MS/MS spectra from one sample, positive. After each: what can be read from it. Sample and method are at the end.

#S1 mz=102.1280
strong (>30%): 60.0813 [C3H10N+ loss of C3H6] 102.1280 [precursor]
medium (5-30%): 56.0501 58.0656 [C3H8N+ loss of C3H8] 74.0970 [C4H12N+ loss of C2H4]
weak (<5%): 57.0705 57.9964 72.0814 [C4H10N+ loss of C2H6] 74.0605 77.9665
Assignment: Composition C6H16N+; not identified further. Class: Organonitrogen compounds. RT 1.3 min. CE 57.

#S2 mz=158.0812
strong (>30%): 84.0448 [C4H6NO+ loss of C3H6O2] 95.0495 [C6H7O+ loss of CH5NO2] 105.0450 112.0759 [C6H10NO+ loss of CH2O2] 158.0813 [precursor]
medium (5-30%): 51.0235 [C4H3+] 53.0392 [C4H5+] 56.0501 [C3H6N+] 77.0390 [C6H5+ loss of CH7NO3] 98.0967 102.0914 [C5H12NO+ loss of C2O2] 112.1124 141.0004
weak (<5%): 50.0156 57.0705 69.0704 70.0656 [C4H8N+ loss of C3H4O3] 81.0339 84.0813 86.0969 [C5H12N+ loss of C2O3] 98.0603 130.0500 130.0864 [C6H12NO2+ loss of CO]
Assignment: Composition C7H12NO3+; not identified further. RT 1.3 min. CE 57.

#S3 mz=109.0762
strong (>30%): 109.0764 [precursor]
medium (5-30%): 82.0655 [C5H8N+ loss of HCN]
weak (<5%): 55.0546 [C4H7+ loss of C2H2N2] 62.0130 68.0501 [C4H6N+ loss of C2H3N] 79.9343
Assignment: Composition C6H9N2+; not identified further. RT 1.3 min. CE 57.

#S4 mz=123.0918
strong (>30%): 123.0918 [precursor]
medium (5-30%): 95.0607 [C5H7N2+ loss of C2H4] 108.0684 [C6H8N2+•]
weak (<5%): 54.0345 [C3H4N+ loss of C4H7N] 55.0548 [C4H7+ loss of C3H4N2] 67.0422 68.0498 [C4H6N+ loss of C3H5N] 80.0498 [C5H6N+ loss of C2H5N] 81.0451 [C4H5N2+ loss of C3H6] 81.0576 82.0532 82.0655 [C5H8N+ loss of C2H3N] 83.0608 96.0813 [C6H10N+ loss of HCN] 107.0605 [C6H7N2+ loss of CH4]
Assignment: Composition C7H11N2+; not identified further. Class: Diazines. RT 1.3 min. CE 57.

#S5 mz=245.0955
strong (>30%): 181.0972 [C9H13N2O2+ loss of CH4OS]
medium (5-30%): 70.0657 [C4H8N+] 100.0760 [C5H10NO+] 125.0712 [C6H9N2O+] 245.0955 [precursor]
weak (<5%): 58.0656 84.0449 86.0604 [C4H8NO+] 86.0966 128.1073 [C7H14NO+] 142.1226 153.1021
Assignment: Likely formula C10H16N2O3S ([M+H]+, ion C10H17N2O3S+). RT 1.3 min. CE 57.
Possible structures for C10H16N2O3S [M+H]+ (probability): Cyclo(L-Pro-OMet), C[S+]([O-])CCC1NC(=O)C2CCCN2C1=O, p=49% | none of these, p=51%

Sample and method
Mass spectrometer: Thermo Q Exactive HF hybrid Orbitrap
Material: bacterial growth medium
Run type: medium control
Treatment: Dextromethorphanhydrobromidemonohydrate
Medium: Brain Heart Infusion
Dose: 20 µM
This injection: sample source: bacterial growth media
Dataset: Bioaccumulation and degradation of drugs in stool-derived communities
